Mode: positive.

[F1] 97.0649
43.018 (100.00) C2H3O+
41.039 (86.04) C3H5+
70.047 (46.39)
69.031 (34.33)
55.055 (29.61) C4H7+
41.067 (2.12)
69.063 (2.04)
ID: The ion is C6H9O+. (p = 0.99).

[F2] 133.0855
45.034 (100.00) C2H5O+
105.067 (39.70)
89.060 (24.16) C4H9O2+
79.055 (18.66) C6H7+
41.038 (15.48) C3H5+
91.053 (11.58)
ID: The ion is C6H13O3+. (p = 0.93).
Possible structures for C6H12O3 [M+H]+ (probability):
9-Crown-3, C1COCCOCCO1: 15%
Paraldehyde, CC1OC(C)OC(C)O1: 10%
something else: 75%

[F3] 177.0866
56.050 (100.00) C3H6N+
102.055 (80.52) C4H8NO2+
45.034 (21.12) C2H5O+
96.080 (14.10)
44.050 (12.59) C2H6N+
160.059 (12.55) C6H10NO4+
69.045 (5.79) C3H5N2+
ID: C6H13N2O4+; most likely C6H12N2O4 as [M+H]+. No structure assigned. Likely class: Carboxylic acids and derivatives. (p = 0.88).
Possible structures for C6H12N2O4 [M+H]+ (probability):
Ethylenediaminediacetic acid, O=C(O)CNCCNCC(=O)O: 34%
something else: 66%

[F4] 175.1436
84.081 (100.00) C5H10N+
130.085 (18.32) C6H12NO2+
81.070 (18.09) C6H9+
43.020 (11.33)
157.099 (8.62)
67.055 (8.56)
85.066 (7.42)
130.048 (5.54)
72.079 (4.85)
98.057 (2.69)
ID: C8H19N2O2+; most likely C8H18N2O2 as [M+H]+. No structure assigned. Likely class: Carboxylic acids and derivatives. (p = 0.97).
Possible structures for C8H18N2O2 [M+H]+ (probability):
Ethyl lysine, CCNC(CCCCN)C(=O)O: 11%
N6,N6-Dimethyllysine, CN(C)CCCCC(N)C(=O)O: 5%
something else: 84%

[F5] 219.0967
44.050 (100.00) C2H6N+
90.054 (31.86) C3H8NO2+
156.063 (23.00)
84.045 (18.62) C4H6NO+
41.040 (12.77)
70.064 (12.54) C4H8N+
130.047 (6.52)
187.055 (6.28)
56.048 (5.19) C3H6N+
203.139 (4.90)
128.069 (4.79)
72.936 (2.41)
186.931 (2.07)
ID: C8H15N2O5+; most likely C8H14N2O5 as [M+H]+. No structure assigned. Likely class: Carboxylic acids and derivatives. (p = 0.97).
Possible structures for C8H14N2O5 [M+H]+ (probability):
CC(NC(=O)CCC(N)C(=O)O)C(=O)O: 26%
r-glutamyl alanine, CC(NC(=O)C(N)CCC(=O)O)C(=O)O: 9%
something else: 65%

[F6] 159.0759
129.066 (100.00) C5H9N2O2+
56.050 (73.39) C3H6N+
86.060 (26.61) C4H8NO+
60.045 (25.56) C2H6NO+
102.053 (11.38)
45.034 (9.29) C2H5O+
132.065 (8.16) C5H10NO3+
74.060 (7.06) C3H8NO+
42.034 (6.68) C2H4N+
73.076 (5.33) C3H9N2+
141.068 (4.35)
159.075 (4.31) precursor
84.068 (4.21)
88.036 (2.97)
115.052 (2.67)
ID: C6H11N2O3+; most likely C6H10N2O3 as [M+H]+. No structure assigned. (p = 0.86).

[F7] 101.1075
56.050 (100.00) C3H6N+
84.081 (90.19) C5H10N+
43.019 (14.42)
55.054 (6.63) C4H7+
67.055 (5.77)
42.034 (5.04) C2H4N+
70.038 (5.03)
72.081 (4.66) C4H10N+
ID: C5H13N2+; most likely C5H12N2 as [M+H]+. No structure assigned. (p = 0.95).
Possible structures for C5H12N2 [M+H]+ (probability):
piperidin-3-amine, NC1CCCNC1: 16%
piperidin-4-amine, NC1CCNCC1: 12%
NCC1CCCN1: 11%
something else: 61%

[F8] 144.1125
67.054 (100.00) C5H7+
85.065 (73.93) C5H9O+
60.055 (62.70)
43.019 (58.74) C2H3O+
84.081 (42.09) C5H10N+
43.030 (35.96)
58.064 (31.32) C3H8N+
57.034 (29.17) C3H5O+
98.095 (22.88)
102.090 (20.03) C5H12NO+
57.070 (8.69) C4H9+
57.989 (6.78)
62.927 (6.58)
60.081 (4.49) C3H10N+
ID: The ion is C6H14N3O+. Possibly formed in the source. (p = 1.00).

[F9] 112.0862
95.060 (100.00) C5H7N2+
83.058 (19.90)
68.049 (16.86) C4H6N+
57.052 (15.87)
85.061 (12.16)
84.064 (8.89)
82.051 (8.70)
84.043 (4.92)
41.039 (3.92)
56.047 (3.84)
95.101 (2.10)
ID: Best ion formula, uncertain: C5H10N3+. Another ion of the same compound would help confirm this. (p = 0.76).

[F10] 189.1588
84.081 (100.00) C5H10N+
144.113 (33.98)
130.086 (21.79) C6H12NO2+
60.081 (17.25) C3H10N+
126.103 (6.99)
56.049 (6.90) C3H6N+
67.055 (6.82) C5H7+
86.095 (4.81)
41.040 (4.04)
43.030 (3.91)
81.044 (3.59)
60.055 (3.27)
85.064 (3.23)
74.024 (2.91)
172.107 (2.85)
102.053 (2.70)
ID: The ion is C9H21N2O2+. Likely class: Carboxylic acids and derivatives. (p = 1.00).

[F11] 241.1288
124.087 (100.00) C6H10N3+
170.093 (33.54)
136.086 (27.69) C7H10N3+
206.092 (27.39) C10H12N3O2+
178.099 (23.68)
73.042 (12.89)
109.074 (12.60)
156.075 (11.09)
45.034 (10.99) C2H5O+
126.100 (9.53)
160.086 (9.28) C9H10N3+
113.060 (9.10) C6H9O2+
195.119 (8.22)
201.176 (5.07)
83.058 (4.93)
171.092 (4.76)
166.093 (4.13)
224.098 (4.06)
ID: C10H17N4O3+; most likely C10H16N4O3 as [M+H]+. No structure assigned. Likely class: Peptidomimetics. (p = 0.95).
Possible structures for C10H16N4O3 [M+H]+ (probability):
Balenine, Cn1cnc(CC(NC(=O)CCN)C(=O)O)c1: 10%
Anserine, Cn1cncc1CC(NC(=O)CCN)C(=O)O: 10%
2-(3-aminopropanoylamino)-3-(4H-imidazol-4-yl)butanoic acid, CC(C1C=NC=N1)C(NC(=O)CCN)C(=O)O: 5%
something else: 75%

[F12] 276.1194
130.050 (100.00) C5H8NO3+
84.045 (63.67) C4H6NO+
147.075 (23.11)
169.105 (8.58)
129.065 (8.54)
150.096 (5.51)
242.061 (4.34)
145.042 (3.84)
241.077 (2.16)
ID: The ion is C10H18N3O6+. Likely class: Carboxylic acids and derivatives. (p = 1.00).

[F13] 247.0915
132.066 (100.00) C5H10NO3+
160.059 (49.41) C6H10NO4+
114.055 (35.55) C5H8NO2+
86.060 (22.18) C4H8NO+
56.050 (18.30) C3H6N+
88.040 (13.31) C3H6NO2+
74.060 (11.78) C3H8NO+
188.077 (9.86)
60.045 (9.67) C2H6NO+
124.086 (8.01)
97.077 (5.82)
45.034 (5.10)
146.043 (4.82)
57.058 (4.77)
102.054 (4.36)
116.068 (4.20)
115.061 (3.89)
230.136 (3.57)
ID: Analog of EDTA (O=C(O)CN(CCN(CC(=O)O)CC(=O)O)CC(=O)O); mass difference -46.0055, -CH2O2. So [M+H]+ of C9H14N2O6. Treat the relationship as a lead only.

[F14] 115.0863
70.065 (100.00) C4H8N+
44.050 (16.39) C2H6N+
97.077 (12.82) C5H9N2+
43.019 (8.78) C2H3O+
55.054 (6.37) C4H7+
55.935 (5.10)
43.053 (4.14) C3H7+
55.017 (3.22)
ID: The ion is C5H11N2O+. Likely class: Carboxylic acids and derivatives. (p = 1.00).
Possible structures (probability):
3-aminopiperidin-2-one, NC1CCCNC1=O as [M+H]+: 29%
Ornithine, NCCCC(N)C(=O)O as [M+H-H2O]+: 16%
prolinamide, NC(=O)C1CCCN1 as [M+H]+: 4%
something else: 51%

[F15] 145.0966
56.050 (100.00) C3H6N+
102.056 (23.68) C4H8NO2+
44.050 (19.10) C2H6N+
70.063 (17.77)
46.066 (15.25) C2H8N+
145.099 (14.12) precursor
58.065 (13.90) C3H8N+
72.080 (12.95) C4H10N+
74.058 (10.72)
99.091 (9.09) C5H11N2+
143.081 (7.29)
130.077 (3.17)
143.098 (2.02)
ID: C6H13N2O2+; most likely C6H12N2O2 as [M+H]+. No structure assigned. (p = 0.95).

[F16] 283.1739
45.033 (100.00) C2H5O+
89.060 (52.73) C4H9O2+
219.180 (28.03)
72.078 (20.29)
57.032 (17.31) C3H5O+
73.029 (16.09) C3H5O2+
113.098 (13.40)
99.042 (13.27)
221.157 (8.31)
121.049 (7.51) C4H9O4+
133.087 (6.32)
237.027 (3.52)
267.020 (3.25)
219.225 (3.05)
ID: C12H27O7+; most likely C12H26O7 as [M+H]+. No structure assigned. (p = 0.92).
Possible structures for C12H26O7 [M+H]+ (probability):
Hexaethylene glycol, OCCOCCOCCOCCOCCOCCO: 39%
something else: 61%

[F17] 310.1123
226.069 (100.00)
274.092 (49.61) C11H16NO7+
97.029 (45.90) C5H5O2+
148.061 (45.17)
292.097 (41.28)
114.053 (28.52)
246.096 (24.37) C10H16NO6+
126.055 (22.20) C6H8NO2+
84.080 (19.23) C5H10N+
160.059 (18.90) C6H10NO4+
130.045 (17.98)
127.039 (17.65) C6H7O3+
102.054 (16.75)
166.086 (16.41) C9H12NO2+
192.060 (15.26)
182.080 (14.51) C9H12NO3+
83.086 (14.07) C6H11+
109.026 (13.93)
ID: The ion is C11H20NO9+. (p = 0.99).

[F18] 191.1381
84.081 (100.00) C5H10N+
55.055 (11.29) C4H7+
58.065 (10.27) C3H8N+
135.078 (6.87)
146.117 (5.84) C7H16NO2+
85.064 (4.98) C5H9O+
43.018 (3.95)
88.038 (2.40)
105.068 (2.17)
ID: C8H19N2O3+; most likely C8H18N2O3 as [M+H]+. No structure assigned. Likely class: Carboxylic acids and derivatives. (p = 0.92).
Possible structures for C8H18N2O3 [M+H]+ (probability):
2-amino-6-(2-hydroxyethylamino)hexanoic acid, NC(CCCCNCCO)C(=O)O: 28%
C[N+](C)([O-])CCCCC(N)C(=O)O (in silico): 6%
something else: 66%

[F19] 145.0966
56.049 (100.00) C3H6N+
58.065 (61.82) C3H8N+
102.056 (36.67) C4H8NO2+
74.060 (29.54) C3H8NO+
116.070 (24.84) C5H10NO2+
70.066 (18.04) C4H8N+
62.930 (8.81)
41.025 (7.27)
44.050 (5.67) C2H6N+
ID: C6H13N2O2+; most likely C6H12N2O2 as [M+H]+. No structure assigned. (p = 0.96).

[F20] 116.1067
44.050 (100.00) C2H6N+
70.065 (93.26) C4H8N+
57.069 (51.12) C4H9+
41.038 (39.55) C3H5+
58.994 (36.84)
43.017 (33.08) C2H3O+
72.936 (15.66)
43.054 (11.82) C3H7+
42.033 (9.04) C2H4N+
55.934 (8.14)
67.054 (3.96)
ID: The ion is C6H14NO+. (p = 0.99).

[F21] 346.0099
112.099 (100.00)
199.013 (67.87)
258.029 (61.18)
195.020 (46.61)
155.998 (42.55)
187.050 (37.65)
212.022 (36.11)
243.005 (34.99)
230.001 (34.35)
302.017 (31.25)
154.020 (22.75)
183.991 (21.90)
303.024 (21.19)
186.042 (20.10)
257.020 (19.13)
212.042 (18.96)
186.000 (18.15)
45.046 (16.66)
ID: Unknown.

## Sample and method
Organism: Homo sapiens
Mass spectrometer: 6545 Q-TOF LC/MS
Study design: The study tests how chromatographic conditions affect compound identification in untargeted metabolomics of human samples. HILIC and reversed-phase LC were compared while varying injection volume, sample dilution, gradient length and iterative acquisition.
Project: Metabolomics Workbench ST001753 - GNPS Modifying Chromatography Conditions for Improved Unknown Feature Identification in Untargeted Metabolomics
Keywords: GNPS
Repository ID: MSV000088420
